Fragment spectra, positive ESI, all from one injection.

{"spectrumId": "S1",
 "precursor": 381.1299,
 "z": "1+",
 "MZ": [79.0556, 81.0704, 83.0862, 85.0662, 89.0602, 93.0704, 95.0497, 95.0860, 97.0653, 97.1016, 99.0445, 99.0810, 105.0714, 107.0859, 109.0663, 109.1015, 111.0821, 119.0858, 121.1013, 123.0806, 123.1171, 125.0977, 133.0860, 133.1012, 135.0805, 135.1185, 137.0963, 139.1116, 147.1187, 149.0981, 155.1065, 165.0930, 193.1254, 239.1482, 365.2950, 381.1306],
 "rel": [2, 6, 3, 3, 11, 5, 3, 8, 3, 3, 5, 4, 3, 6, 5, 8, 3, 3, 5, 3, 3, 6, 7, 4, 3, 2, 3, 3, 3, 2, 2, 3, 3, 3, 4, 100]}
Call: C20H22NaO6+; most likely C20H22O6 as [M+Na]+. No structure assigned. Estimated probability 0.73. RT = 5.1 min.
Candidates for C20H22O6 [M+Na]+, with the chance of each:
27% pinoresinol, COc1cc(C2OCC3C(c4ccc(O)c(OC)c4)OCC23)ccc1O
73% not listed
Peak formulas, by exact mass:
m/z 81.0704 C6H9+
m/z 83.0862 C6H11+
m/z 89.0602 C4H9O2+
m/z 93.0704 C7H9+
m/z 95.0497 C6H7O+
m/z 95.0860 C7H11+
m/z 97.0653 C6H9O+
m/z 97.1016 C7H13+
m/z 99.0445 C5H7O2+
m/z 99.0810 C6H11O+
m/z 107.0859 C8H11+
m/z 109.1015 C8H13+
m/z 119.0858 C9H11+
m/z 121.1013 C9H13+
m/z 123.1171 C9H15+
m/z 133.0860 C6H13O3+
m/z 133.1012 C10H13+
m/z 137.0963 C9H13O+
m/z 139.1116 C9H15O+
m/z 155.1065 C9H15O2+
m/z 381.1306 precursor

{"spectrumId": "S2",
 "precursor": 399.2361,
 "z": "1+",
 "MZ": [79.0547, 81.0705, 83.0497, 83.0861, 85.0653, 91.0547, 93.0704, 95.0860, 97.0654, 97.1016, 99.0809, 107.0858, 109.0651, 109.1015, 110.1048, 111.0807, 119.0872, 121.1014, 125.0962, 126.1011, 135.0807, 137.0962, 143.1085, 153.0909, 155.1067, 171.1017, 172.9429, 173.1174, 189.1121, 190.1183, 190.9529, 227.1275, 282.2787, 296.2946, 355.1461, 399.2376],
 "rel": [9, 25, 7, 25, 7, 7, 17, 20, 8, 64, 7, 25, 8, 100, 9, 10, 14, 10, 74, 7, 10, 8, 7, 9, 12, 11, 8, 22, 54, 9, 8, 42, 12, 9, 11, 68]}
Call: The ion is C21H35O7+. May be an in-source fragment. Estimated probability 0.94. RT = 5.1 min.
Peak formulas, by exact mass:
m/z 79.0547 C6H7+
m/z 81.0705 C6H9+
m/z 83.0497 C5H7O+
m/z 83.0861 C6H11+
m/z 85.0653 C5H9O+
m/z 91.0547 C7H7+
m/z 93.0704 C7H9+
m/z 95.0860 C7H11+
m/z 97.0654 C6H9O+
m/z 97.1016 C7H13+
m/z 99.0809 C6H11O+
m/z 107.0858 C8H11+
m/z 109.0651 C7H9O+
m/z 109.1015 C8H13+
m/z 111.0807 C7H11O+
m/z 121.1014 C9H13+
m/z 137.0962 C9H13O+
m/z 153.0909 C9H13O2+
m/z 155.1067 C9H15O2+
m/z 171.1017 C9H15O3+
m/z 173.1174 C9H17O3+
m/z 189.1121 C9H17O4+
m/z 227.1275 C12H19O4+
m/z 399.2376 precursor

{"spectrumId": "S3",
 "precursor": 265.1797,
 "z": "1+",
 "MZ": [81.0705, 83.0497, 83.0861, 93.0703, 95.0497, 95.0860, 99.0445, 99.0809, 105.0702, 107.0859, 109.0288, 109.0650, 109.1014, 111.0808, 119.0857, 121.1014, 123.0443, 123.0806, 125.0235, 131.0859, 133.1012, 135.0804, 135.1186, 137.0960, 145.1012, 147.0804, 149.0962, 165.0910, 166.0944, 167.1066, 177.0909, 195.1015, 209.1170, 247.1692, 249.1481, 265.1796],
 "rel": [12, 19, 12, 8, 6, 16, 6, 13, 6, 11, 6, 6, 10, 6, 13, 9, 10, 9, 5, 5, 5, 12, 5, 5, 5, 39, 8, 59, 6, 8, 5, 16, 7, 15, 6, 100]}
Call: The ion is C16H25O3+. Estimated probability 1.00. RT = 5.1 min.
Peak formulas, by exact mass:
m/z 81.0705 C6H9+
m/z 83.0497 C5H7O+
m/z 83.0861 C6H11+
m/z 93.0703 C7H9+
m/z 95.0497 C6H7O+
m/z 95.0860 C7H11+
m/z 99.0445 C5H7O2+
m/z 99.0809 C6H11O+
m/z 105.0702 C8H9+
m/z 107.0859 C8H11+
m/z 109.0288 C6H5O2+
m/z 109.0650 C7H9O+
m/z 109.1014 C8H13+
m/z 111.0808 C7H11O+
m/z 119.0857 C9H11+
m/z 121.1014 C9H13+
m/z 123.0443 C7H7O2+
m/z 125.0235 C6H5O3+
m/z 131.0859 C10H11+
m/z 133.1012 C10H13+
m/z 137.0960 C9H13O+
m/z 145.1012 C11H13+
m/z 147.0804 C10H11O+
m/z 149.0962 C10H13O+
m/z 165.0910 C10H13O2+
m/z 167.1066 C10H15O2+ (loss of C6H10O)
m/z 177.0909 C11H13O2+ (loss of C5H12O)
m/z 195.1015 C11H15O3+ (loss of C5H10)
m/z 209.1170 C12H17O3+ (loss of C4H8)
m/z 247.1692 C16H23O2+ (loss of H2O)
m/z 249.1481 C15H21O3+ (loss of CH4)
m/z 265.1796 precursor

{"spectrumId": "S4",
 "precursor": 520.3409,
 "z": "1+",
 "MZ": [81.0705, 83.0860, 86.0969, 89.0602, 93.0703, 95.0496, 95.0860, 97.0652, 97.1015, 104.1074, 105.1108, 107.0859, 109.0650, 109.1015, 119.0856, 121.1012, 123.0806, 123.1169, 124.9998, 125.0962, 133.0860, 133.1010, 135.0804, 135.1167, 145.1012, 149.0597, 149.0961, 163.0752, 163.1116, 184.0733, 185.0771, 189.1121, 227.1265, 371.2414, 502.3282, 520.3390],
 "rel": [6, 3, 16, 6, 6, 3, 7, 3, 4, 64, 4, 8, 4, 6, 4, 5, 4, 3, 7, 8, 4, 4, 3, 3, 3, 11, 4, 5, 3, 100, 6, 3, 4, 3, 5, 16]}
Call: Fragments are those of a lysophosphatidylcholine. Mass fits LPC 18:2, C26H50NO7P, as [M+H]+. RT = 5.1 min.
Peak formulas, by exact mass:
m/z 81.0705 C6H9+
m/z 86.0969 C5H12N+
m/z 93.0703 C7H9+
m/z 95.0860 C7H11+
m/z 97.1015 C7H13+
m/z 104.1074 C5H14NO+
m/z 107.0859 C8H11+
m/z 109.0650 C7H9O+
m/z 109.1015 C8H13+
m/z 121.1012 C9H13+
m/z 124.9998 C2H6O4P+
m/z 149.0597 C9H9O2+
m/z 163.0752 C10H11O2+
m/z 184.0733 C5H15NO4P+
m/z 502.3282 C26H49NO6P+ (loss of H2O)
m/z 520.3390 precursor

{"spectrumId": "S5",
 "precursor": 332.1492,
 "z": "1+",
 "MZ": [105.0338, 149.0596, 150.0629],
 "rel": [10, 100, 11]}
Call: [M+NH4]+ of C18H18O5: Diethylene glycol dibenzoate, O=C(OCCOCCOC(=O)c1ccccc1)c1ccccc1. Likely class: Benzene and substituted derivatives. Estimated probability 0.97. RT = 5.2 min.
Candidates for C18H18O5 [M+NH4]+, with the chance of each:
97% Diethylene glycol dibenzoate, O=C(OCCOCCOC(=O)c1ccccc1)c1ccccc1
3% not listed
Peak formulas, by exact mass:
m/z 105.0338 C7H5O+ benzoyl
m/z 149.0596 C9H9O2+

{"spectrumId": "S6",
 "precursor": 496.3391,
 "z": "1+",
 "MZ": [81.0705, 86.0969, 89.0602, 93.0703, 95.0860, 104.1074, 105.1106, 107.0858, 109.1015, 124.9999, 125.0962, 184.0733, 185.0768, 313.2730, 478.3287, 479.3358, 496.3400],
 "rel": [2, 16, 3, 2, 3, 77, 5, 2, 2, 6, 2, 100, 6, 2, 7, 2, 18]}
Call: Lipid: LPC 16:0 (C24H50NO7P, [M+H]+). RT = 5.2 min.
Peak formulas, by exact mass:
m/z 86.0969 C5H12N+
m/z 104.1074 C5H14NO+
m/z 124.9999 C2H6O4P+
m/z 184.0733 C5H15NO4P+
m/z 478.3287 C24H49NO6P+ (loss of H2O)
m/z 496.3400 precursor

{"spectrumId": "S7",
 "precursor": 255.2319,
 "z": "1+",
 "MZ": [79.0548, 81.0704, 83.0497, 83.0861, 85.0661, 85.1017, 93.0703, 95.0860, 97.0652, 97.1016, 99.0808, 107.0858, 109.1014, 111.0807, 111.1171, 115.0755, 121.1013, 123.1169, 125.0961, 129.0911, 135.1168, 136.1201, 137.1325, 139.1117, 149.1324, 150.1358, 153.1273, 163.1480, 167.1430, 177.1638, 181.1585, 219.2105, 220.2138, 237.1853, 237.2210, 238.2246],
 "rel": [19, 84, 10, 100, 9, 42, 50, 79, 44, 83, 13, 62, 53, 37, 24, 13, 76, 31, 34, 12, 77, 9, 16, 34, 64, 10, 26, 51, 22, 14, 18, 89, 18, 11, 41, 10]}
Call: The ion is C16H31O2+. Likely class: Fatty Acyls. Estimated probability 1.00. RT = 5.2 min.
Peak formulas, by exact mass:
m/z 79.0548 C6H7+
m/z 81.0704 C6H9+
m/z 83.0497 C5H7O+
m/z 83.0861 C6H11+
m/z 85.1017 C6H13+
m/z 93.0703 C7H9+
m/z 95.0860 C7H11+
m/z 97.0652 C6H9O+
m/z 97.1016 C7H13+
m/z 99.0808 C6H11O+
m/z 107.0858 C8H11+
m/z 109.1014 C8H13+
m/z 111.0807 C7H11O+
m/z 111.1171 C8H15+
m/z 115.0755 C6H11O2+
m/z 121.1013 C9H13+
m/z 123.1169 C9H15+
m/z 129.0911 C7H13O2+
m/z 135.1168 C10H15+
m/z 137.1325 C10H17+
m/z 139.1117 C9H15O+
m/z 153.1273 C10H17O+
m/z 167.1430 C11H19O+ (loss of C5H12O)
m/z 177.1638 C13H21+ (loss of C3H10O2)
m/z 181.1585 C12H21O+ (loss of C4H10O)
m/z 219.2105 C16H27+ (loss of 2 H2O)
m/z 237.2210 C16H29O+ (loss of H2O)

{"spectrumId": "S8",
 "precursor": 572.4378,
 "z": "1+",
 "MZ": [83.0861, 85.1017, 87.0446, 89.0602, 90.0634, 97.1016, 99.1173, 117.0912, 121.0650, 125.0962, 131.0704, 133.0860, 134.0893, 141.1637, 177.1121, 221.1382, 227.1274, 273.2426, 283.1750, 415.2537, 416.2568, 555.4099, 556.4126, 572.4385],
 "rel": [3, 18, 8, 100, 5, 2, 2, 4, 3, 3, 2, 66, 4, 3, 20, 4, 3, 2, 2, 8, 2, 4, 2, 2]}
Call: Level 3: related to the [M+NH4]+ ion of Polidocanol, CCCCCCCCCCCCOCCOCCOCCOCCOCCOCCOCCOCCOCCO, with -C2H4 (-28.0313 Da). Formula C28H58O10, [M+NH4]+. Reads as C2H4 fewer (chain two carbons shorter). Treat the relationship as a lead only. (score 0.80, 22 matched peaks). RT = 5.2 min.
Peak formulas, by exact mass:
m/z 83.0861 C6H11+
m/z 85.1017 C6H13+
m/z 87.0446 C4H7O2+
m/z 89.0602 C4H9O2+
m/z 97.1016 C7H13+
m/z 99.1173 C7H15+
m/z 117.0912 C6H13O2+
m/z 131.0704 C6H11O3+
m/z 133.0860 C6H13O3+
m/z 141.1637 C10H21+
m/z 177.1121 C8H17O4+
m/z 221.1382 C10H21O5+
m/z 273.2426 C16H33O3+
m/z 283.1750 C12H27O7+
m/z 415.2537 C18H39O10+
m/z 555.4099 C28H59O10+ (loss of NH3)
m/z 572.4385 precursor

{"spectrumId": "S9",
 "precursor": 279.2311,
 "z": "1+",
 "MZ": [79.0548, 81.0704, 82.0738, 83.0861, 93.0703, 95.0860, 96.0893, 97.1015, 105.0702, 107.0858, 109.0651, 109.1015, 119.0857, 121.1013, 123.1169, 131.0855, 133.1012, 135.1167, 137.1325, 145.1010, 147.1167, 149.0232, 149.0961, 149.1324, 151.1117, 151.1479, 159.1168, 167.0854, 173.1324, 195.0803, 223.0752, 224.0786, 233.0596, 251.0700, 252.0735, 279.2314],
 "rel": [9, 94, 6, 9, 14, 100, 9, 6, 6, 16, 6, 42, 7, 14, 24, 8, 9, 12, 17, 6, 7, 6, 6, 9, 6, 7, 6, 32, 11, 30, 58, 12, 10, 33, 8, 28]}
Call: The ion is C18H31O2+. Estimated probability 1.00. RT = 5.2 min.
Peak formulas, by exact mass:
m/z 79.0548 C6H7+
m/z 81.0704 C6H9+
m/z 83.0861 C6H11+
m/z 93.0703 C7H9+
m/z 95.0860 C7H11+
m/z 97.1015 C7H13+
m/z 105.0702 C8H9+
m/z 107.0858 C8H11+
m/z 109.0651 C7H9O+
m/z 109.1015 C8H13+
m/z 119.0857 C9H11+
m/z 121.1013 C9H13+
m/z 123.1169 C9H15+
m/z 131.0855 C10H11+
m/z 133.1012 C10H13+
m/z 135.1167 C10H15+
m/z 137.1325 C10H17+
m/z 145.1010 C11H13+
m/z 147.1167 C11H15+
m/z 149.0961 C10H13O+
m/z 149.1324 C11H17+
m/z 151.1117 C10H15O+
m/z 151.1479 C11H19+
m/z 279.2314 precursor

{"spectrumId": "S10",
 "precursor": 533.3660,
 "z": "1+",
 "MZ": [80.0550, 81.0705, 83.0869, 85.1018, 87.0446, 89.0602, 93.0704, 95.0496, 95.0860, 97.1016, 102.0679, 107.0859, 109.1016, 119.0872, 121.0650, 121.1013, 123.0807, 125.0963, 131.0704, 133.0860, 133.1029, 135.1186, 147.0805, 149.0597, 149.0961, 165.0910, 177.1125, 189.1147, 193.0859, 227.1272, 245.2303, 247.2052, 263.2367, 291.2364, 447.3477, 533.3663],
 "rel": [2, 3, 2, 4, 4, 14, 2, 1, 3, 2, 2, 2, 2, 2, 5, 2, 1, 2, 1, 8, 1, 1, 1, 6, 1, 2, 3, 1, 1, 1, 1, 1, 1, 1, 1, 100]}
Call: C26H54NaO9+; most likely C26H54O9 as [M+Na]+. No structure assigned. Likely class: Organooxygen compounds. This ion alone may not settle the call. Estimated probability 0.92. RT = 5.2 min.
Peak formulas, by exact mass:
m/z 81.0705 C6H9+
m/z 85.1018 C6H13+
m/z 87.0446 C4H7O2+
m/z 89.0602 C4H9O2+
m/z 93.0704 C7H9+
m/z 95.0496 C6H7O+
m/z 95.0860 C7H11+
m/z 97.1016 C7H13+
m/z 107.0859 C8H11+
m/z 109.1016 C8H13+
m/z 121.0650 C8H9O+
m/z 121.1013 C9H13+
m/z 131.0704 C6H11O3+
m/z 133.0860 C6H13O3+
m/z 147.0805 C10H11O+
m/z 149.0597 C9H9O2+
m/z 149.0961 C10H13O+
m/z 165.0910 C10H13O2+
m/z 177.1125 C8H17O4+
m/z 193.0859 C11H13O3+
m/z 227.1272 C12H19O4+
m/z 247.2052 C17H27O+
m/z 263.2367 C18H31O+
m/z 533.3663 precursor

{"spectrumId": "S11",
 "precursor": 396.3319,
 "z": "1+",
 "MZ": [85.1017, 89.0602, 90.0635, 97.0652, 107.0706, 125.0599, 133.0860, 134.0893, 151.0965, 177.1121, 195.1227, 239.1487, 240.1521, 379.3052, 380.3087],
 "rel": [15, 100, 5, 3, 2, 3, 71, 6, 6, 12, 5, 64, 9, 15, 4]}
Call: C20H46NO6+; most likely C20H42O6 as [M+NH4]+. No structure assigned. Likely class: Organooxygen compounds. Estimated probability 0.95. RT = 5.2 min.
Candidates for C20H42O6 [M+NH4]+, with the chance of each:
52% 2-[2-[2-[2-(2-decoxyethoxy)ethoxy]ethoxy]ethoxy]ethanol, CCCCCCCCCCOCCOCCOCCOCCOCCO
6% CCCCC(C)CCCCOCCOCCOCCOCCOCCO
5% CCCCCCC(C)CCOCCOCCOCCOCCOCCO
4% CC(C)CCCCCCCOCCOCCOCCOCCOCCO
4% CCCCCC(C)CCCOCCOCCOCCOCCOCCO
29% not listed
Peak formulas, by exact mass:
m/z 85.1017 C6H13+
m/z 89.0602 C4H9O2+
m/z 133.0860 C6H13O3+
m/z 151.0965 C6H15O4+
m/z 177.1121 C8H17O4+
m/z 195.1227 C8H19O5+
m/z 239.1487 C10H23O6+
m/z 379.3052 C20H43O6+ (loss of NH3)

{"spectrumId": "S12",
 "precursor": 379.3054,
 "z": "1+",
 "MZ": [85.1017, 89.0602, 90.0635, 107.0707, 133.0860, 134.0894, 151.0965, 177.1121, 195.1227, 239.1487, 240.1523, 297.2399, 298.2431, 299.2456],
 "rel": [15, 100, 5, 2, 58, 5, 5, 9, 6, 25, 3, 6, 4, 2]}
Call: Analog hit: Laureth-5 | CCCCCCCCCCCCOCCOCCOCCOCCOCCO | [M+H]+ | delta -28.0313 | -C2H4. Ion C20H43O6+, neutral C20H42O6. Likely change: C2H4 fewer (chain two carbons shorter). The link is tentative. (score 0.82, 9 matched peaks). RT = 5.2 min.
Peak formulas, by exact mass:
m/z 85.1017 C6H13+
m/z 89.0602 C4H9O2+
m/z 133.0860 C6H13O3+
m/z 151.0965 C6H15O4+
m/z 177.1121 C8H17O4+
m/z 195.1227 C8H19O5+
m/z 239.1487 C10H23O6+

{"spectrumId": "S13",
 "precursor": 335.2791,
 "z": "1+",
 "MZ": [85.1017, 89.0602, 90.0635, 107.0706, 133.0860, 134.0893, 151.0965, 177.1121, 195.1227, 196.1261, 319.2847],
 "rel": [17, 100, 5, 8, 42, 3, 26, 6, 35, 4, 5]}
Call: The ion is C18H39O5+. Estimated probability 1.00. RT = 5.3 min.
Peak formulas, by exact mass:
m/z 85.1017 C6H13+
m/z 107.0706 C4H11O3+
m/z 151.0965 C6H15O4+
m/z 195.1227 C8H19O5+

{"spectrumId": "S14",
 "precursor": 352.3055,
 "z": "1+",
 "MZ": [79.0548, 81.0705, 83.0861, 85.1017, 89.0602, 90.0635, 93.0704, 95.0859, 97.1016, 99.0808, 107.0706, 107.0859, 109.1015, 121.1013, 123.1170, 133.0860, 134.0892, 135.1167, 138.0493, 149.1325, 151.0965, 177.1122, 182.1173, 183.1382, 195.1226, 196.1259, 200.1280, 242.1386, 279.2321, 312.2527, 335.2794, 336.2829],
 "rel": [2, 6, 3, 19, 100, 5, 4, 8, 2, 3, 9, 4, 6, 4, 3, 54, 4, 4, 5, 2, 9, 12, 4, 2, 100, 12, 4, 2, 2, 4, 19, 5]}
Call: C18H42NO5+; most likely C18H38O5 as [M+NH4]+. No structure assigned. Likely class: Organooxygen compounds. Estimated probability 0.95. RT = 5.3 min.
Candidates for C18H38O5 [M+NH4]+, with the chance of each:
37% 2-[2-[2-(2-decoxyethoxy)ethoxy]ethoxy]ethanol, CCCCCCCCCCOCCOCCOCCOCCO
5% 2-[2-[2-[2-(8-methylnonoxy)ethoxy]ethoxy]ethoxy]ethanol, CC(C)CCCCCCCOCCOCCOCCOCCO
58% not listed
Peak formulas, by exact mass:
m/z 81.0705 C6H9+
m/z 85.1017 C6H13+
m/z 95.0859 C7H11+
m/z 107.0706 C4H11O3+
m/z 109.1015 C8H13+
m/z 151.0965 C6H15O4+
m/z 195.1226 C8H19O5+
m/z 335.2794 C18H39O5+ (loss of NH3)

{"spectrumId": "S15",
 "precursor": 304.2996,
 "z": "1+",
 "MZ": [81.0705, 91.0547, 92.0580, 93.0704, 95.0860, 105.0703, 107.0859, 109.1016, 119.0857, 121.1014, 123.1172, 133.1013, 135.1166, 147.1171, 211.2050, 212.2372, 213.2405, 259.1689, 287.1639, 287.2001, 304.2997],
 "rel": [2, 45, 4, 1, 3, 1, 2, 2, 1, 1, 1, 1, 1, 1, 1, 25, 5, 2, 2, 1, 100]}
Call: [M]+ of C21H38N: Benzododecinium, CCCCCCCCCCCC[N+](C)(C)Cc1ccccc1, or an isomer much like it. Estimated probability 0.92. RT = 5.3 min.
Candidates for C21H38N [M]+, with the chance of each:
92% Benzododecinium, CCCCCCCCCCCC[N+](C)(C)Cc1ccccc1
8% not listed
Peak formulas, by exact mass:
m/z 81.0705 C6H9+
m/z 91.0547 C7H7+
m/z 95.0860 C7H11+
m/z 109.1016 C8H13+
m/z 212.2372 C14H30N+ (loss of C7H8)
m/z 304.2997 precursor

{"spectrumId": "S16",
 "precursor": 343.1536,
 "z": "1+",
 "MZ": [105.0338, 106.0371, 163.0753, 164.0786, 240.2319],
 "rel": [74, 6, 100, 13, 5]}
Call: The ion is C20H23O5+. Likely class: Benzene and substituted derivatives. Estimated probability 1.00. RT = 5.3 min.
Peak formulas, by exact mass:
m/z 105.0338 C7H5O+
m/z 163.0753 C10H11O2+

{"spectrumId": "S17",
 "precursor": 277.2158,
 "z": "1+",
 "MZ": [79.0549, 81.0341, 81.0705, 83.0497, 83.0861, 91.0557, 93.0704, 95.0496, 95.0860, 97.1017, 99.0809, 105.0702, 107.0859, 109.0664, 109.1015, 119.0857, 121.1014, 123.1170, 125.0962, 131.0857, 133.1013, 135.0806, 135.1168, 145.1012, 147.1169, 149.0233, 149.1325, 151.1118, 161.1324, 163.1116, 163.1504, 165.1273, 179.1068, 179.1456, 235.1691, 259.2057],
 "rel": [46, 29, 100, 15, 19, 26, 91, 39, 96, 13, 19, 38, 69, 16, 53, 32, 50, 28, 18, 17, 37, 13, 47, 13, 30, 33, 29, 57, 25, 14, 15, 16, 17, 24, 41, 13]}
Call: C18H28O2, [M+H]+: FA 18:4 or an isomer (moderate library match). Belongs to fatty acid. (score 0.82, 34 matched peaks). RT = 5.3 min.
Peak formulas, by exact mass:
m/z 79.0549 C6H7+
m/z 81.0705 C6H9+
m/z 83.0497 C5H7O+
m/z 83.0861 C6H11+
m/z 93.0704 C7H9+
m/z 95.0496 C6H7O+
m/z 95.0860 C7H11+
m/z 105.0702 C8H9+
m/z 107.0859 C8H11+
m/z 109.1015 C8H13+
m/z 119.0857 C9H11+
m/z 121.1014 C9H13+
m/z 123.1170 C9H15+
m/z 131.0857 C10H11+
m/z 133.1013 C10H13+
m/z 135.1168 C10H15+
m/z 145.1012 C11H13+
m/z 147.1169 C11H15+
m/z 149.1325 C11H17+
m/z 151.1118 C10H15O+
m/z 161.1324 C12H17+
m/z 163.1116 C11H15O+
m/z 165.1273 C11H17O+
m/z 235.1691 C15H23O2+ (loss of C3H6)
m/z 259.2057 C18H27O+ (loss of H2O)

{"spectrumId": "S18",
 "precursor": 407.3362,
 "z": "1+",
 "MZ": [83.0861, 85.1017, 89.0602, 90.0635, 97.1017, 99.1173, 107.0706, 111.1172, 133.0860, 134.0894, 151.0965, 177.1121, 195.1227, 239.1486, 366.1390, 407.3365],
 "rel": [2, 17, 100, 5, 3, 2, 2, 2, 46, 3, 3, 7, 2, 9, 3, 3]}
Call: Formula C22H46O6, ion [M+H]+. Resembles Laureth-5 (CCCCCCCCCCCCOCCOCCOCCOCCOCCO) but not peak for peak; possibly an isomer. Chain isomers are possible. Class: Organic oxygen compounds > Organooxygen compounds. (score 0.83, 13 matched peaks). RT = 5.3 min.
Peak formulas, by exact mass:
m/z 85.1017 C6H13+
m/z 97.1017 C7H13+
m/z 99.1173 C7H15+
m/z 111.1172 C8H15+
m/z 151.0965 C6H15O4+
m/z 195.1227 C8H19O5+
m/z 239.1486 C10H23O6+
m/z 407.3365 precursor

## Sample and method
Source: Homo sapiens
Acquired on: Q Exactive
Preparation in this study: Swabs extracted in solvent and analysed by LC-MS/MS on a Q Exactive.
Material: skin swab
Area: left
Data set: MS Group 3 through 3
Tags: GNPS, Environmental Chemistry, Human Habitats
